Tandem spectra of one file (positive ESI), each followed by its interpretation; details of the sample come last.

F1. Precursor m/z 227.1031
41.0380	247	C3H5+
43.0543	27
53.0383	52	C4H5+
56.0487	331	C3H6N+
60.9578	42
70.0642	999	C4H8N+
79.0536	42	C6H7+
81.0328	59	C5H5O+
84.0438	639	C4H6NO+
97.0755	24
107.0123	36
110.0307	57
116.0703	23
125.0734	21
135.0881	42
138.9635	51
Assignment: Ion C10H15N2O4+, likely [M+H]+ of C10H14N2O4; structure open. Class: Carboxylic acids and derivatives. Observed at 1.8 min.
Structure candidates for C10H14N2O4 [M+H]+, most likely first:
42% Cyclo(Pro-Glu), O=C(O)CCC1NC(=O)C2CCCN2C1=O
58% not listed

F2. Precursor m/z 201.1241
60.0437	354	C2H6NO+
72.0443	55	C3H6NO+
86.0960	478	C5H12N+
87.0548	417	C3H7N2O+
94.9880	82
122.1004	123
123.0069	150
126.0938	79
128.1067	396	C7H14NO+ (C2H3NO2 lost)
129.0117	67
147.0132	64
153.1007	182	C8H13N2O+ (CH4O2 lost)
155.1176	196	C8H15N2O+ (CH2O2 lost)
171.1132	148	C8H15N2O2+ (CH2O lost)
173.1284	738	C8H17N2O2+ (CO lost)
182.9749	39
183.1124	351	C9H15N2O2+ (H2O lost)
201.1233	999	precursor
Assignment: Composition C9H17N2O3+; not identified further. Class: Carboxylic acids and derivatives. May be an in-source fragment. Observed at 1.8 min.

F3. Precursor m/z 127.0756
41.0014	294	C2HO+ (C5H10O lost)
41.0380	842	C3H5+ (C4H6O2 lost)
43.0169	999	C2H3O+ (C5H8O lost)
45.0323	491	C2H5O+ (C5H6O lost)
51.0221	218	C4H3+ (C3H8O2 lost)
53.0383	329	C4H5+ (C3H6O2 lost)
55.0538	232	C4H7+ (C3H4O2 lost)
65.0370	208
66.0461	185
67.0531	57	C5H7+ (C2H4O2 lost)
68.9968	145	C3HO2+ (C4H10 lost)
69.0317	305
79.0538	529	C6H7+ (CH4O2 lost)
94.0403	444	C6H6O+•
111.0428	125	C6H7O2+ (CH4 lost)
Assignment: Ion C7H11O2+, likely [M+H]+ of C7H10O2; structure open. Class: Organooxygen compounds. Observed at 1.8 min.
Structure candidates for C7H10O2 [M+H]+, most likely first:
15% 3-hydroxy-2,4-dimethylcyclopent-2-en-1-one, CC1=C(O)C(C)CC1=O
7% 2,2,5-trimethylfuran-3-one, CC1=CC(=O)C(C)(C)O1
7% 3-hydroxy-5-methylcyclohex-2-en-1-one, CC1CC(=O)C=C(O)C1
6% CC1(C)CC(O)=CC1=O (in silico)
5% 3,4-Dimethyl-1,2-cyclopentanedione, CC1CC(=O)C(=O)C1C
60% not listed

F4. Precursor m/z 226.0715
53.0008	51	C3HO+
53.0384	633	C4H5+
54.8946	20
55.0175	339	C3H3O+
55.9338	50
81.0330	999	C5H5O+
84.0467	22
91.0170	113
105.0689	57	C8H9+
109.0278	977	C6H5O2+
109.1174	30
109.1354	23
137.0229	957	C7H5O3+ (C3H7NO2 lost)
Assignment: Composition C10H12NO5+; not identified further. Observed at 1.8 min.

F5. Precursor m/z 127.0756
41.0384	273	C3H5+ (C4H6O2 lost)
43.0173	143	C2H3O+ (C5H8O lost)
45.0322	89	C2H5O+ (C5H6O lost)
53.0383	164	C4H5+ (C3H6O2 lost)
55.0175	114	C3H3O+ (C4H8O lost)
55.0535	116	C4H7+ (C3H4O2 lost)
55.9340	187
65.0367	136
66.0465	160
67.0532	374	C5H7+ (C2H4O2 lost)
77.0388	152	C6H5+ (CH6O2 lost)
79.0542	192	C6H7+ (CH4O2 lost)
80.9424	91
81.0697	999	C6H9+ (CH2O2 lost)
83.0486	136	C5H7O+ (C2H4O lost)
85.0641	285	C5H9O+ (C2H2O lost)
94.0419	326	C6H6O+•
109.0637	127	C7H9O+ (H2O lost)
Assignment: Ion C7H11O2+, likely [M+H]+ of C7H10O2; structure open. Observed at 1.8 min.

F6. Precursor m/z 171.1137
42.0338	56	C2H4N+
43.0168	75	C2H3O+
44.0485	43	C2H6N+
53.0384	53	C4H5+
72.0442	100	C3H6NO+ (C5H9NO lost)
72.0800	999	C4H10N+ (C4H5NO2 lost)
85.0095	78
94.9642	48
98.0963	95	C6H12N+ (C2H3NO2 lost)
100.0749	50	C5H10NO+ (C3H5NO lost)
117.9898	37
125.0231	85
126.0913	128	C7H12NO+ (CH3NO lost)
129.1018	184	C6H13N2O+ (C2H2O lost)
143.1174	338	C7H15N2O+ (CO lost)
153.0195	62
153.9786	48
171.1124	611	precursor
Assignment: Composition C8H15N2O2+; not identified further. Class: Carboxylic acids and derivatives. Observed at 1.8 min.

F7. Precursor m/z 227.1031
41.0382	287	C3H5+
43.0171	91	C2H3O+
53.0384	33
56.0484	229	C3H6N+
56.9646	112
68.0482	198	C4H6N+
70.0645	999	C4H8N+
73.9429	28
80.9984	88
82.0655	27
84.0439	756	C4H6NO+
84.1039	23
104.9923	93
109.0293	34
110.0311	33
125.0696	94	C6H9N2O+
137.0227	22
Assignment: Ion C10H15N2O4+, likely [M+H]+ of C10H14N2O4; structure open. Class: Carboxylic acids and derivatives. Observed at 1.8 min.
Structure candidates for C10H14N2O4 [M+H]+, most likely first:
42% Cyclo(Pro-Glu), O=C(O)CCC1NC(=O)C2CCCN2C1=O
58% not listed

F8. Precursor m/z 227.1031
41.0389	49
70.0644	521	C4H8N+ pyrrolinium (proline/pyrrolidine immonium)
77.0380	46
81.0326	33
82.0654	34
84.0438	999	C4H6NO+
110.0581	65
116.0700	786	C5H10NO2+
121.9915	47
137.0225	74
138.0251	125
153.1007	55
156.9952	40
165.0104	32
181.0971	175	C9H13N2O2+ (CH2O2 lost)
209.0917	138	C10H13N2O3+ (H2O lost)
210.1284	33
211.1097	38
Assignment: [M+H]+ of PyroGlu-Pro (C10H14N2O4); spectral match. O=C1CCC(C(=O)N2CCCC2C(=O)O)N1. Observed at 1.8 min.

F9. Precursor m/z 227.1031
41.0376	98
70.0643	986	C4H8N+
84.0438	999	C4H6NO+
96.0435	26
116.0282	29
116.0700	700	C5H10NO2+
137.0229	195
138.0259	228
153.0662	34
181.0969	84	C9H13N2O2+ (CH2O2 lost)
Assignment: Formula C10H14N2O4, ion [M+H]+. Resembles PyroGlu-Pro (O=C1CCC(C(=O)N2CCCC2C(=O)O)N1) but not peak for peak; possibly an isomer. Class: Organic acids and derivatives > Carboxylic acids and derivatives. Observed at 1.8 min.

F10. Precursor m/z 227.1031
70.0649	240	C4H8N+
76.0944	61
84.0437	210	C4H6NO+
110.0363	43
116.0701	999	C5H10NO2+
137.0229	135
138.0281	142
181.0975	309	C9H13N2O2+ (CH2O2 lost)
195.0281	24
209.0923	302	C10H13N2O3+ (H2O lost)
211.1056	70
227.1021	472	precursor
Assignment: Level 3: C10H14N2O4 | [M+H]+ | PyroGlu-Pro or isomer | N1C(=O)CCC1C(=O)N1CCCC1C(=O)O. Compound class: Carboxylic acids and derivatives. Observed at 1.8 min.

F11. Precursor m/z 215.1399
56.0479	165
58.0649	214	C3H8N+
68.9967	85	C3HO2+
69.0316	75
74.0591	182	C3H8NO+
78.9859	153
84.0437	164	C4H6NO+
84.0795	93	C5H10N+
85.0384	167	C3H5N2O+
86.0964	999	C5H12N+
113.0697	254	C5H9N2O+
114.0899	109	C6H12NO+
137.0592	109	C8H9O2+ (C2H10N2O lost)
141.1026	448	C7H13N2O+ (C3H6O2 lost)
141.1393	153	C8H17N2+ (C2H2O3 lost)
152.1063	80	C9H14NO+ (CH5NO2 lost)
156.0310	80
169.1338	598	C9H17N2O+ (CH2O2 lost)
Assignment: Ion C10H19N2O3+, likely [M+H]+ of C10H18N2O3; structure open. Observed at 1.8 min.

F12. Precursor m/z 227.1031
70.0648	201	C4H8N+ pyrrolinium (proline/pyrrolidine immonium)
84.0437	274	C4H6NO+
116.0698	999	C5H10NO2+
137.0235	30
138.0255	105
181.0969	228	C9H13N2O2+ (CH2O2 lost)
209.0918	337	C10H13N2O3+ (H2O lost)
227.1020	346	precursor
Assignment: C10H14N2O4, seen as [M+H]+. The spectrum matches PyroGlu-Pro, O=C1CCC(C(=O)N2CCCC2C(=O)O)N1 (MSI level 2). Observed at 1.8 min.

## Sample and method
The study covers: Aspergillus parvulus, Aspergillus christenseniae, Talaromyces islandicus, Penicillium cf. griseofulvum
Mass spectrometer: 6545 Q-TOF LC/MS
Title: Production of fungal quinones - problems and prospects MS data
